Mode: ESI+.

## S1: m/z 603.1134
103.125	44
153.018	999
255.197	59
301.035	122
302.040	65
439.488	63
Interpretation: No confident match or formula. Observed at 771 s.

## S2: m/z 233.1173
121.028	752	C7H5O2+
149.059	999	C9H9O2+ loss of C5H8O
177.089	52
202.094	38
205.122	143	C13H17O2+ loss of CO
Interpretation: The ion is C14H17O3+. Class: Organooxygen compounds. Observed at 771 s.

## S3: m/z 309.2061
93.070	359	C7H9+
107.085	999	C8H11+
119.085	260	C9H11+
121.101	631	C9H13+
133.101	295	C10H13+
135.116	251	C10H15+
161.096	537	C11H13O+
245.190	475	C17H25O+ loss of CH2O2 + H2O
263.200	293	C17H27O2+ loss of CH2O2
273.185	429	C18H25O2+ loss of 2 H2O
Interpretation: The ion is C18H29O4+. Observed at 763 s.
Candidates for C18H28O4 [M+H]+, with the chance of each: CCC=CCC1=C(CCCCCCCC(=O)O)CC(O)C1=O: 24%; 9-L1-PhytoP (LMFA02030005), CCC1=C(C=CC(O)CCCCCCCC(=O)O)CCC1=O: 6%; none of these: 70%

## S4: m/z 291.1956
81.033	142	C5H5O+
93.069	240	C7H9+
95.085	249	C7H11+
107.049	999	C7H7O+
107.085	166	C8H11+
111.044	251	C6H7O2+
119.085	167	C9H11+
133.101	139	C10H13+
149.096	390	C10H13O+
161.096	172	C11H13O+
Interpretation: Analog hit: FA 18:3;O | [M+H-H2O]+ | delta +13.9793 | +O -H2. Ion formula C18H27O3+. The formula is firmer than the structure. Observed at 747 s.

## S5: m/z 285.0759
107.928	13
147.116	20
165.127	19
209.975	15
242.057	161	C14H10O4+•
267.064	21	C16H11O4+ loss of H2O
270.052	255	C15H10O5+•
285.076	999	C16H13O5+ precursor
Interpretation: The ion is C16H13O5+. Observed at 758 s.

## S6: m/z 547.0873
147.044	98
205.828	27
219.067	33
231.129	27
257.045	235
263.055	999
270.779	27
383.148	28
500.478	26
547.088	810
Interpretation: Unknown. Observed at 759 s.

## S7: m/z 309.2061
83.049	154	C5H7O+
93.070	90	C7H9+
95.085	101	C7H11+
97.064	128	C6H9O+
99.044	198	C5H7O2+
107.085	105	C8H11+
109.101	118	C8H13+
111.044	999	C6H7O2+
133.101	102	C10H13+
161.096	100	C11H13O+
Interpretation: The ion is C18H29O4+. Observed at 746 s.

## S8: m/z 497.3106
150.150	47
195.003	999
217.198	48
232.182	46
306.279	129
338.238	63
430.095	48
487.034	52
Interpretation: Unknown. Observed at 744 s.

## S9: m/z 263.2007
81.070	268	C6H9+
91.054	168	C7H7+
93.069	999	C7H9+
95.085	250	C7H11+
105.069	228	C8H9+
107.085	525	C8H11+
109.101	120	C8H13+
119.085	197	C9H11+
121.101	493	C9H13+
135.116	209	C10H15+
Interpretation: The ion is C17H27O2+. Observed at 762 s.

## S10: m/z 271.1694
119.085	287	C9H11+
143.085	369	C11H11+
145.101	288	C11H13+
159.116	310	C12H15+
169.100	402	C13H13+
171.117	383	C13H15+
195.118	292
198.104	783	C14H14O+•
213.127	999	C15H17O+ loss of C3H6O
253.194	317
Interpretation: The ion is C18H23O2+. Class: Prenol lipids. Observed at 734 s.
Candidates for C18H24O3 [M+H-H2O]+, with the chance of each: CC(=O)C=CC=C(C)C=CC1=C(C)C(=O)C(O)CC1(C)C: 26%; CC(C=CC1(O)C(C)=C(C2CC2)C(=O)CC1(C)C)=CC=O: 15%; CC(=O)CCC1(C)C(=O)CCC2(C)c3cocc3CCC12: 6%; none of these: 53%

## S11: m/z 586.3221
85.028	272	C4H5O2+
105.018	235	C3H5O4+
109.028	186	C6H5O2+
127.039	509	C6H7O3+
145.049	255	C6H9O4+
159.028	213	C6H7O5+
231.049	165	C9H11O7+
257.226	999	C19H29+
275.237	170	C19H31O+
321.243	178	C23H31N+•
Interpretation: C29H48NO11+; most likely C29H44O11 as [M+NH4]+. No structure assigned. Observed at 735 s.

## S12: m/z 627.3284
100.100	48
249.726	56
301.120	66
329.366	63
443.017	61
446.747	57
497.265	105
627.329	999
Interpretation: Unassigned. Observed at 737 s.

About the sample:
Species: Sorghum bicolor
Instrument: Orbitrap Fusion
Study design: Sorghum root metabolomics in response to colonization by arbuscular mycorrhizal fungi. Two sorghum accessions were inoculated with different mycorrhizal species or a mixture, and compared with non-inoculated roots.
Material: root
Strain: accession PI29
Method: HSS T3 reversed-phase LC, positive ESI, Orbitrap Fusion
Study: Sorghum Root Metabolomics
Accession: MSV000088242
